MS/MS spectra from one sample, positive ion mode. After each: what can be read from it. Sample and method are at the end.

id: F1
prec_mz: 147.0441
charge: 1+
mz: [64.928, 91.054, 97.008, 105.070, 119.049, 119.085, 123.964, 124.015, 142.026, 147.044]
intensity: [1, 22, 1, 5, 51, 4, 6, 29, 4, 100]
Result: Ion formula C9H7O2+; adduct and structure open. Eluted at 598 s.
Peak assignments: 91.054 = C7H7+ (loss of C2O2) | 119.049 = C8H7O+ (loss of CO) | 147.044 = C9H7O2+ precursor

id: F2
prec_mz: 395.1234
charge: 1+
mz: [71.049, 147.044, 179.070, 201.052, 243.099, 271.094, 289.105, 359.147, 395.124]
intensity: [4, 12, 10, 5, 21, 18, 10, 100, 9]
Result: Likely formula C18H25ClO6 ([M+Na]+, ion C18H25ClNaO6+). Eluted at 600 s.
Peak assignments: 147.044 = C9H7O2+ | 179.070 = C10H11O3+ | 289.105 = C14H18NaO5+ | 359.147 = C18H24NaO6+ (loss of HCl) | 395.124 = C18H25ClNaO6+ precursor

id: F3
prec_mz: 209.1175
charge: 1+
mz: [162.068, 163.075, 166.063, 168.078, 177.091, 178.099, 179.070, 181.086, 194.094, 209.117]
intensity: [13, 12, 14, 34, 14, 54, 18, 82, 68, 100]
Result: Ion formula C12H17O3+; adduct and structure open. Eluted at 619 s.
Peak assignments: 162.068 = C10H10O2+• | 163.075 = C10H11O2+ (loss of C2H6O) | 166.063 = C9H10O3+• | 168.078 = C9H12O3+• | 177.091 = C11H13O2+ (loss of CH4O) | 178.099 = C11H14O2+• | 179.070 = C10H11O3+ (loss of C2H6) | 181.086 = C10H13O3+ (loss of C2H4) | 194.094 = C11H14O3+• | 209.117 = C12H17O3+ precursor
Ranked candidates: alpha-Asarone, CC=Cc1cc(OC)c(OC)cc1OC as [M+H]+ (6%) | Isoelemicin, CC=Cc1cc(OC)c(OC)c(OC)c1 as [M+H]+ (6%) | 1-(3,4,5-trimethoxyphenyl)propan-2-ol, COc1cc(CC(C)O)cc(OC)c1OC as [M+H-H2O]+ (in silico) (3%) | none of these (85%)

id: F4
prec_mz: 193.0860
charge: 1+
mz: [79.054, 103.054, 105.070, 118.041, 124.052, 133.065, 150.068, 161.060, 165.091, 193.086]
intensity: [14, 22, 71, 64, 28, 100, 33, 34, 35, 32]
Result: Ion formula C11H13O3+; adduct and structure open. Eluted at 627 s.
Peak assignments: 79.054 = C6H7+ | 103.054 = C8H7+ (loss of C3H6O3) | 105.070 = C8H9+ (loss of C3H4O3) | 118.041 = C8H6O+• | 124.052 = C7H8O2+• | 133.065 = C9H9O+ (loss of C2H4O2) | 150.068 = C9H10O2+• | 161.060 = C10H9O2+ (loss of CH4O) | 165.091 = C10H13O2+ (loss of CO) | 193.086 = C11H13O3+ precursor

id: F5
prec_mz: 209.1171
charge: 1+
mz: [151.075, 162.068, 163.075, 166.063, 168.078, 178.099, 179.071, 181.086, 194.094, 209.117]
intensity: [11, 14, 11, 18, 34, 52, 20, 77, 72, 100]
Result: Ion formula C12H17O3+; adduct and structure open. Eluted at 635 s.
Peak assignments: 151.075 = C9H11O2+ (loss of C3H6O) | 162.068 = C10H10O2+• | 163.075 = C10H11O2+ (loss of C2H6O) | 166.063 = C9H10O3+• | 168.078 = C9H12O3+• | 178.099 = C11H14O2+• | 179.071 = C10H11O3+ (loss of C2H6) | 181.086 = C10H13O3+ (loss of C2H4) | 194.094 = C11H14O3+• | 209.117 = C12H17O3+ precursor
Ranked candidates: alpha-Asarone, CC=Cc1cc(OC)c(OC)cc1OC as [M+H]+ (6%) | Isoelemicin, CC=Cc1cc(OC)c(OC)c(OC)c1 as [M+H]+ (6%) | 1-(3,4,5-trimethoxyphenyl)propan-2-ol, COc1cc(CC(C)O)cc(OC)c1OC as [M+H-H2O]+ (in silico) (3%) | none of these (85%)

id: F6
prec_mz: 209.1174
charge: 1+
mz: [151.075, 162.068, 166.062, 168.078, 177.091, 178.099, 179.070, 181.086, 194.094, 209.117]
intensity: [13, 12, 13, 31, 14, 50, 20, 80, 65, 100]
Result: Ion formula C12H17O3+; adduct and structure open. Eluted at 652 s.
Peak assignments: 151.075 = C9H11O2+ (loss of C3H6O) | 162.068 = C10H10O2+• | 166.062 = C9H10O3+• | 168.078 = C9H12O3+• | 177.091 = C11H13O2+ (loss of CH4O) | 178.099 = C11H14O2+• | 179.070 = C10H11O3+ (loss of C2H6) | 181.086 = C10H13O3+ (loss of C2H4) | 194.094 = C11H14O3+• | 209.117 = C12H17O3+ precursor

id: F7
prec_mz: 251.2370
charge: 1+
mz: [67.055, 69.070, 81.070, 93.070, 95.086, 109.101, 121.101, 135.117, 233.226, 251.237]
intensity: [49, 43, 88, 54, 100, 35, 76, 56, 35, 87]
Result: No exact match. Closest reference: FA 18:1 ([M+H-H2O]+ 265.2526), shifted by -14.0157 (-CH2). (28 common, 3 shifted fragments) That gives C17H31O+. Eluted at 832 s.
Peak assignments: 67.055 = C5H7+ | 69.070 = C5H9+ | 81.070 = C6H9+ | 93.070 = C7H9+ | 95.086 = C7H11+ | 109.101 = C8H13+ | 121.101 = C9H13+ | 135.117 = C10H15+ | 233.226 = C17H29+ (loss of H2O) | 251.237 = C17H31O+ precursor

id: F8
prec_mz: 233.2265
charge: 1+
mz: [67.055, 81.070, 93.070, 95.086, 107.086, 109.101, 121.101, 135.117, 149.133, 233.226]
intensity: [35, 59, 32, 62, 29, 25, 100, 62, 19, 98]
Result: Ion formula C17H29+; adduct and structure open. Eluted at 849 s.
Peak assignments: 67.055 = C5H7+ | 81.070 = C6H9+ | 93.070 = C7H9+ | 95.086 = C7H11+ | 107.086 = C8H11+ | 109.101 = C8H13+ | 121.101 = C9H13+ | 135.117 = C10H15+ (loss of C7H14) | 149.133 = C11H17+ (loss of C6H12) | 233.226 = C17H29+ precursor

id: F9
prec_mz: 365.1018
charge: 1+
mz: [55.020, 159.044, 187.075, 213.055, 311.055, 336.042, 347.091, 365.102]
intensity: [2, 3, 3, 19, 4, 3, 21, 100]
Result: Ion formula C21H17O6+; adduct and structure open. Eluted at 877 s.
Peak assignments: 159.044 = C10H7O2+ | 187.075 = C12H11O2+ | 213.055 = C13H9O3+ | 311.055 = C17H11O6+ (loss of C4H6) | 347.091 = C21H15O5+ (loss of H2O) | 365.102 = C21H17O6+ precursor

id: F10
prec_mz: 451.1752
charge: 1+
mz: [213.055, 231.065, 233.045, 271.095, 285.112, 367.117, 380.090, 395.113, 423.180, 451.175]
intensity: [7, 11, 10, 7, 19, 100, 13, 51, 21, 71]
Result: Best ion formula, uncertain: C26H27O7+. Eluted at 879 s.
Peak assignments: 213.055 = C13H9O3+ | 231.065 = C13H11O4+ | 233.045 = C12H9O5+ | 285.112 = C17H17O4+ | 367.117 = C21H19O6+ (loss of C5H8O) | 380.090 = C21H16O7+• | 395.113 = C22H19O7+ (loss of C4H8) | 423.180 = C25H27O6+ (loss of CO) | 451.175 = C26H27O7+ precursor

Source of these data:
Instrument: Q Exactive
Preparation in this study: Natural product library plates analysed by LC-MS/MS, Q Exactive, positive ionisation mode.
Material: natural product library plate
Method: Q Exactive, positive mode
Study: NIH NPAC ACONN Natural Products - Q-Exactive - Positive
Keywords: Natural Products
Accession: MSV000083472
